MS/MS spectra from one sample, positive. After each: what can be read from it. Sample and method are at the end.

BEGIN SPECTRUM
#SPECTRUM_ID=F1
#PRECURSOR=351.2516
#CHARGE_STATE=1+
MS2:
351.2517:100 "C21H35O4+ (precursor)";93.0696:93 "C7H9+";259.2050:84 "C18H27O+ loss of C3H8O3";81.0697:67 "C6H9+";79.0541:63 "C6H7+";67.0542:56 "C5H7+";107.0852:55 "C8H11+";105.0696:55 "C8H9+"
91.0540:52 "C7H7+";119.0852:49 "C9H11+";95.0852:48 "C7H11+";147.1164:46 "C11H15+";133.1008:45 "C10H13+";135.1165:43 "C10H15+";121.1008:40 "C9H13+";161.1320:36 "C12H17+ loss of C9H18O4"
241.1944:32 "C18H25+ loss of C3H10O4";55.0544:25 "C4H7+";277.2153:25 "C18H29O2+ loss of C3H6O2";149.1321:24 "C11H17+";109.1008:22 "C8H13+";69.0698:21 "C5H9+"
END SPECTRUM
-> The ion is C21H35O4+. May be an in-source fragment. Confidence 1.00. tR 169 s.

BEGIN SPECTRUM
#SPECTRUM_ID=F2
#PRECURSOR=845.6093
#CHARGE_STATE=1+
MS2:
369.2771:100 "C25H37O2+";387.2877:70 "C25H39O3+";145.1006:13 "C11H13+";337.2511:13 "C24H33O+";159.1162:13 "C12H15+";105.0695:13 "C8H9+";213.1629:12 "C16H21+";95.0852:12 "C7H11+"
119.0850:12 "C9H11+";107.0851:12 "C8H11+";81.0696:12 "C6H9+";199.1474:11 "C15H19+";133.1007:10 "C10H13+";93.0695:9 "C7H9+";227.1425:9 "C16H19O+";157.1006:9 "C12H13+"
319.2406:8 "C24H31+";209.1318:8 "C16H17+";115.0749:8 "C6H11O2+";185.1318:8 "C14H17+";147.1162:8 "C11H15+";131.0850:7 "C10H11+"
END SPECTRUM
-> The ion is C50H85O10+. Class: Steroids and steroid derivatives. Confidence 0.97. tR 171 s.
Structure candidates for C25H42O5 [2M+H]+, most likely first: Cholic Acid, Methyl Ester, COC(=O)CCC(C)C1CCC2C3C(O)CC4CC(O)CCC4(C)C3CC(O)C12C, p=30%; COC(=O)CCC(C)C1(O)CCC2C3C(O)CC4CC(O)CCC4(C)C3CCC21C, p=3%; not listed, p=67%

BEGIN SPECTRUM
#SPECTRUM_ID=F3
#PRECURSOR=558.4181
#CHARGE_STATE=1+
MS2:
89.0594:100 "C4H9O2+";133.0856:51 "C6H13O3+";71.0854:37 "C5H11+";104.1067:27;57.0700:23 "C4H9+";85.1009:21 "C6H13+";177.1117:17 "C8H17O4+";541.3935:12 "C27H57O10+ loss of NH3"
215.2000:10 "C13H27O2+";86.0962:8;117.0906:8 "C6H13O2+";87.0439:8 "C4H7O2+";499.2196:7;259.2260:7 "C15H31O3+";73.0646:7 "C4H9O+";221.1376:6 "C10H21O5+"
415.2518:5 "C18H39O10+ loss of C9H21N";69.0699:5 "C5H9+";558.4250:3 "C27H60NO10+ (precursor)";171.1740:3;212.2010:2;83.0852:2
END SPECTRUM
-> The ion is C27H60NO10+. Confidence 1.00. tR 174 s.

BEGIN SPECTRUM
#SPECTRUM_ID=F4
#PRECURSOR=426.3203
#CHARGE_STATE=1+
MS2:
85.0282:100 "C4H5O2+";355.2620:63 "C24H35O2+ loss of H9NO3";373.2724:30 "C24H37O3+ loss of 2 H2O + NH3";89.0594:25;95.0853:11 "C7H11+";71.0854:11 "C5H11+";60.0809:11 "C3H10N+";81.0697:10 "C6H9+"
133.0856:10;145.1008:10 "C11H13+";107.0852:9 "C8H11+";105.0696:8 "C8H9+";409.3151:8;119.0852:8 "C9H11+";93.0696:8 "C7H9+";69.0697:7 "C5H9+"
67.0542:7 "C5H7+";57.0700:7 "C4H9+";151.0749:7 "C9H11O2+";213.1629:7 "C16H21+";109.1009:7 "C8H13+";55.0544:6 "C4H7+"
END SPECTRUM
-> Lipid: CAR 17:2;O (C24H43NO5, [M+H]+). tR 176 s.

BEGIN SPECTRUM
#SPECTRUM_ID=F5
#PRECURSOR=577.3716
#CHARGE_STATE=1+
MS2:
383.3295:100 "C27H43O+ loss of C6H10O7";141.0178:93 "C6H5O4+";97.0645:69 "C6H9O+";109.0645:65 "C7H9O+";401.3401:51 "C27H45O2+ loss of C6H8O6";95.0125:24 "C5H3O2+";81.0697:20 "C6H9+";95.0853:19 "C7H11+"
257.1894:18 "C18H25O+";69.0698:16 "C5H9+";123.0801:12 "C8H11O+";105.0696:12 "C8H9+";85.0283:11 "C4H5O2+";133.1008:10 "C10H13+";107.0852:10 "C8H11+";119.0852:10 "C9H11+"
79.0541:9 "C6H7+";93.0696:9 "C7H9+";109.1008:9 "C8H13+";159.1164:9 "C12H15+";145.1009:8 "C11H13+";121.1009:7 "C9H13+"
END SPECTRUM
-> Likely formula C33H52O8 ([M+H]+, ion C33H53O8+). Confidence 0.94. tR 176 s.

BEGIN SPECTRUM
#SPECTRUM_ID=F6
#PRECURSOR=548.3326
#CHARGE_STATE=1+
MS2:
184.0729:100 "C5H15NO4P+";86.0962:32 "C5H12N+";124.9995:22 "C2H6O4P+";60.0809:7 "C3H10N+";548.3347:3 "C27H51NO8P+ (precursor)";104.1067:3;98.9839:3;71.0728:3
67.0542:1;81.0697:1
END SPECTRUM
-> The ion is C27H51NO8P+. Confidence 0.94. tR 176 s.

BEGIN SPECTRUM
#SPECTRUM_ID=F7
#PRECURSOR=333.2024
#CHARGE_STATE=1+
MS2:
333.2026:100 "C18H30NaO4+ (precursor)";91.0540:55 "C7H7+";92.0573:24;58.0653:23;241.2712:14;119.0851:8 "C9H11+";240.2680:5;120.0884:5
95.0852:4 "C7H11+";59.0686:3;81.0696:3 "C6H9+";279.2318:3;67.0542:2 "C5H7+";123.0437:2;69.0698:2;93.0697:2
57.0701:1;79.0539:1;107.0852:1;151.0750:1;55.0544:1;109.1011:1
END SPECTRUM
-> Likely formula C18H30O4 ([M+Na]+, ion C18H30NaO4+). Confidence 0.92. tR 177 s.

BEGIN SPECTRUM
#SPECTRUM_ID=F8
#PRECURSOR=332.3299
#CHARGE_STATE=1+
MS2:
332.3300:100 "C23H42N+ (precursor)";91.0539:91 "C7H7+";58.0652:32 "C3H8N+";240.2678:21 "C16H34N+ loss of C7H8";119.0852:7 "C9H11+";316.0526:2;65.0386:2
END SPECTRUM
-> [M]+ of C23H42N: Benzyl-dimethyl-tetradecylammonium, CCCCCCCCCCCCCC[N+](C)(C)Cc1ccccc1, or an isomer much like it. Confidence 0.96. tR 177 s.
Structure candidates for C23H42N [M]+, most likely first: Benzyl-dimethyl-tetradecylammonium, CCCCCCCCCCCCCC[N+](C)(C)Cc1ccccc1, p=96%; not listed, p=4%

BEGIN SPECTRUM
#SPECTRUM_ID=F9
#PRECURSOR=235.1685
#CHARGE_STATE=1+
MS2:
235.1685:100 "C15H23O2+ (precursor)";57.0700:30 "C4H9+ loss of C11H14O2";179.1061:23 "C11H15O2+ loss of C4H8";58.9951:5;95.0853:4 "C7H11+ loss of C8H12O2";93.0697:4 "C7H9+ loss of C8H14O2";81.0696:3 "C6H9+ loss of C9H14O2";107.0852:3 "C8H11+ loss of C7H12O2"
123.0436:3 "C7H7O2+ loss of C8H16";97.0283:3 "C5H5O2+ loss of C10H18";67.0542:2 "C5H7+ loss of C10H16O2";164.0159:2;133.1009:2 "C10H13+ loss of C5H10O2";119.0853:2 "C9H11+ loss of C6H12O2";91.0540:2 "C7H7+ loss of C8H16O2";105.0695:2 "C8H9+ loss of C7H14O2"
121.1008:2 "C9H13+ loss of C6H10O2";79.0541:2 "C6H7+ loss of C9H16O2";109.1008:2 "C8H13+ loss of C7H10O2";191.0267:2;217.1580:2 "C15H21O+ loss of H2O";109.0281:1 "C6H5O2+ loss of C9H18"
END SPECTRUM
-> The ion is C15H23O2+. Confidence 1.00. tR 180 s.

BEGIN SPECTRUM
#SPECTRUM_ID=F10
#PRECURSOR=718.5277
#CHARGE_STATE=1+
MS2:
89.0594:100 "C4H9O2+";133.0855:49 "C6H13O3+";57.0700:34 "C4H9+";71.0854:24 "C5H11+";85.1009:19 "C6H13+";177.1116:18 "C8H17O4+";87.0438:14 "C4H7O2+";117.0907:13 "C6H13O2+"
73.0646:9 "C4H9O+";243.2309:8 "C15H31O2+";287.2573:6 "C17H35O3+";59.0493:5 "C3H7O+";86.0963:5;221.1378:5 "C10H21O5+";97.1008:4 "C7H13+";308.2941:4 "C20H38NO+"
55.0543:4;84.0805:3;184.0734:3;99.1166:3;131.0700:3;129.1017:3
END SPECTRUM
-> Likely formula C35H72O13 ([M+NH4]+, ion C35H76NO13+). Confidence 0.98. tR 181 s.
Structure candidates for C35H72O13 [M+NH4]+, most likely first: CCCCCCCCCCCOCCOCCOCCOCCOCCOCCOCCOCCOCCOCCOCCOCCO, p=48%; not listed, p=52%

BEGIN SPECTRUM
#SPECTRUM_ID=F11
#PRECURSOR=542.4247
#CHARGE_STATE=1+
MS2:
89.0594:100 "C4H9O2+";133.0855:48 "C6H13O3+";57.0700:39 "C4H9+";71.0854:22 "C5H11+";85.1009:19 "C6H13+";177.1116:17 "C8H17O4+";525.3982:15 "C27H57O9+ loss of NH3";371.2262:10 "C16H35O9+ loss of C11H25N"
243.2312:10 "C15H31O2+";104.1067:9;73.0646:7 "C4H9O+";287.2571:6 "C17H35O3+";86.0962:6;117.0906:6 "C6H13O2+";87.0438:6 "C4H7O2+";59.0492:5 "C3H7O+"
483.2458:4;221.1377:4 "C10H21O5+";130.0860:4;97.1010:4;542.4177:3;55.0545:3
END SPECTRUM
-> The ion is C27H60NO9+. Confidence 1.00. tR 181 s.

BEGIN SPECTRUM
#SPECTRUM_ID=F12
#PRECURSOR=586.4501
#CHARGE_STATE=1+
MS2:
89.0595:100 "C4H9O2+";133.0856:52 "C6H13O3+";57.0700:37 "C4H9+";59.0493:22 "C3H7O+";71.0854:21 "C5H11+";85.1009:19 "C6H13+";177.1117:18 "C8H17O4+";243.2314:9 "C15H31O2+"
117.0907:9 "C6H13O2+";87.0438:8 "C4H7O2+";569.4241:8 "C29H61O10+ loss of NH3";415.2524:8 "C18H39O10+ loss of C11H25N";287.2571:7 "C17H35O3+";73.0646:6 "C4H9O+";131.0699:6 "C6H11O3+";86.0962:5
221.1375:5 "C10H21O5+";586.4523:4 "C29H64NO10+ (precursor)";130.0860:4;97.1011:3;55.0544:3;99.1166:3
END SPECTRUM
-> The ion is C29H64NO10+. Class: Organooxygen compounds. Confidence 1.00. tR 181 s.

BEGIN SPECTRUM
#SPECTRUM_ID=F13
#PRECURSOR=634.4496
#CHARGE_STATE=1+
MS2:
89.0595:100 "C4H9O2+";133.0856:58 "C6H13O3+";71.0854:41 "C5H11+";291.2311:31 "C19H31O2+";57.0700:28 "C4H9+";121.0644:27 "C8H9O+";87.0438:21 "C4H7O2+";177.1117:20 "C8H17O4+"
247.2049:20 "C17H27O+";85.1010:19 "C6H13+";91.0541:13 "C7H7+";147.0800:11 "C10H11O+";617.4225:10 "C33H61O10+ loss of NH3";165.0907:10 "C10H13O2+";335.2574:9 "C21H35O3+";131.0698:7 "C6H11O3+"
93.0698:7 "C7H9+";149.0953:7 "C10H13O+";119.0856:6 "C9H11+";491.2861:6;86.0962:6;209.1166:6 "C12H17O3+"
END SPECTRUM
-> The ion is C33H64NO10+. Confidence 1.00. tR 183 s.

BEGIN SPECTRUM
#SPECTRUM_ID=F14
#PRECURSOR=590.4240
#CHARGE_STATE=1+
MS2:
89.0595:100;133.0856:56;71.0854:40 "C5H11+";291.2310:34 "C19H31O2+";121.0645:30 "C8H9O+";57.0700:24 "C4H9+";85.1009:20 "C6H13+";247.2049:19 "C17H27O+"
177.1118:19;573.3983:17 "C31H57O9+ loss of NH3";87.0439:16 "C4H7O2+";59.0493:16 "C3H7O+";447.2578:15 "C22H39O9+ loss of C9H21N";91.0540:14 "C7H7+";165.0907:13 "C10H13O2+";93.0697:11 "C7H9+"
335.2567:10;147.0799:10 "C10H11O+";131.0699:6 "C6H11O3+";107.0490:6 "C7H7O+";590.4328:6;107.0854:5 "C8H11+"
END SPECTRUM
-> The ion is C31H60NO9+. Confidence 1.00. tR 183 s.

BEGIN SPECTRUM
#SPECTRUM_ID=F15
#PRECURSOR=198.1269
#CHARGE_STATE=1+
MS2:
91.0540:100 "C7H7+ loss of C7H9N";198.1268:13 "C14H16N+ (precursor)";181.1006:5 "C14H13+ loss of NH3";70.0649:4 "C4H8N+ loss of C10H8";112.0865:4;84.0806:4;174.9916:4;111.0913:4
86.0961:3;72.0804:3;106.0650:2;69.0696:2;152.0701:2;55.0544:2;124.0754:2;138.1024:2
86.0596:2;62.9289:2;68.0493:2;152.1064:1;96.0804:1;181.1441:1
END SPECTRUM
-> The ion is C14H16N+. Confidence 1.00. tR 259 s.

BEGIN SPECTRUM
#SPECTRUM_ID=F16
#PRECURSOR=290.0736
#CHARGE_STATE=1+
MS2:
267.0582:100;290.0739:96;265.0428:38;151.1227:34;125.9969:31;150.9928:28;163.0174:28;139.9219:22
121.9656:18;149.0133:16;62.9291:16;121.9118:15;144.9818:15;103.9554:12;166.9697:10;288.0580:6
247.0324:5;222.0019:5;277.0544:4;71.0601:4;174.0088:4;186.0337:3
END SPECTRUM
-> No annotation. tR 321 s.

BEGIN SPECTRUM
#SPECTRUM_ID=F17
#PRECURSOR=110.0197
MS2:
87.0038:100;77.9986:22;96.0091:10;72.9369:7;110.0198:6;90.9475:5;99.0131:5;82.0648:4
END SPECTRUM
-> Not annotated. tR 351 s.

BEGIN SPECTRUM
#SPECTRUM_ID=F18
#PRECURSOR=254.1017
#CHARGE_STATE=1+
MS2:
254.1009:100 "C12H16NO5+ (precursor)";81.0333:58 "C5H5O+ loss of C7H11NO4";206.0803:34 "C11H12NO3+ loss of CH4O2";188.0705:28 "C11H10NO2+ loss of CH6O3";236.0911:28 "C12H14NO4+ loss of H2O";108.0441:25 "C6H6NO+ loss of C6H10O4";190.0865:17 "C11H12NO2+ loss of CH2O2 + H2O";111.0440:17 "C6H7O2+ loss of C6H9NO3"
94.0649:16 "C6H8N+ loss of C6H8O5";85.0281:16 "C4H5O2+ loss of C8H11NO3";218.0806:16 "C12H12NO3+ loss of 2 H2O";70.0650:15 "C4H8N+ loss of C8H8O5";208.0970:9 "C11H14NO3+ loss of CH2O2";172.0747:8 "C11H10NO+ loss of CH6O4";164.0701:8 "C9H10NO2+ loss of C3H6O3";55.0544:8 "C4H7+ loss of C8H9NO5"
57.0701:7 "C4H9+ loss of C8H7NO5";148.0756:7 "C9H10NO+ loss of C3H6O4";67.0541:7 "C5H7+ loss of C7H9NO5";146.0606:7 "C9H8NO+ loss of C3H8O4";134.0601:7 "C8H8NO+ loss of C4H8O4";122.0600:7 "C7H8NO+ loss of C5H8O4"
END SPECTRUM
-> The ion is C12H16NO5+. Confidence 0.99. tR 372 s.
Structure candidates, most likely first: O=C(CNc1ccc(O)cc1)C(O)C(O)C(O)CO as [M+H-H2O]+ (in silico), p=7%; O=Cc1ccc2n1CC1(CC(O)C(O)CO1)OC2 as [M+H]+, p=5%; not listed, p=88%

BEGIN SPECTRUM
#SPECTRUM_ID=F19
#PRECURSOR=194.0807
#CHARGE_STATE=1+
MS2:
135.0437:100 "C8H7O2+ loss of C2H5NO";194.0793:65 "C10H12NO3+ (precursor)";170.9729:52;108.9607:45;120.0805:35 "C8H10N+ loss of C2H2O3";141.9699:35;82.9330:30;58.0653:30 "C3H8N+ loss of C7H4O3"
98.0961:28;98.0597:28 "C5H8NO+ loss of C5H4O2";148.0749:27 "C9H10NO+ loss of CH2O2";91.0540:22 "C7H7+ loss of C3H5NO3";107.0489:21 "C7H7O+ loss of C3H5NO2";166.0852:20 "C9H12NO2+ loss of CO";135.0028:19;176.0695:18 "C10H10NO2+ loss of H2O"
188.9239:18;170.9136:17;153.0137:16;152.9505:15;106.0651:14 "C7H8N+ loss of C3H4O3";152.0705:14 "C8H10NO2+ loss of C2H2O"
END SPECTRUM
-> The ion is C10H12NO3+. Confidence 0.92. tR 402 s.
Structure candidates for C10H11NO3 [M+H]+, most likely first: N-acetyl-alpha-phenylglycine, CC(=O)NC(C(=O)O)c1ccccc1, p=9%; N-[(E)-2-(2,5-dihydroxyphenyl)ethenyl]acetamide, CC(=O)NC=Cc1cc(O)ccc1O, p=8%; N-[(E)-2-(2,5-dihydroxyphenyl)ethenyl]-N-methylformamide, CN(C=O)C=Cc1cc(O)ccc1O, p=8%; not listed, p=75%

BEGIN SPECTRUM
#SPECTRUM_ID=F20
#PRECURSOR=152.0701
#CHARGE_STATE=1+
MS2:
152.0706:100 "C8H10NO2+ (precursor)";96.0804:29 "C6H10N+ loss of C2O2";107.9595:28;134.0597:25 "C8H8NO+ loss of H2O";92.8998:24;110.0597:23 "C6H8NO+ loss of C2H2O";124.0757:21 "C7H10NO+ loss of CO";106.0649:19 "C7H8N+ loss of CH2O2"
81.0332:19 "C5H5O+ loss of C3H5NO";128.9860:17;108.0440:16 "C6H6NO+ loss of C2H4O";133.9263:14;95.0600:12;82.0649:10 "C5H8N+ loss of C3H2O2";79.0540:9 "C6H7+ loss of C2H3NO2";113.9632:9
107.0488:8 "C7H7O+ loss of CH3NO";124.0863:7;80.0492:7 "C5H6N+ loss of C3H4O2";124.0394:6 "C6H6NO2+ loss of C2H4";96.0441:6 "C5H6NO+ loss of C3H4O";109.0518:5 "C6H7NO+•"
END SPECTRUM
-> The ion is C8H10NO2+. Confidence 0.99. tR 404 s.

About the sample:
Species: Mus musculus
MS platform: Q Exactive
Material: stomach tissue
Method: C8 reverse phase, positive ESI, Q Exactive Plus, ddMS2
Data set: Mice GIMap Stomach Positive
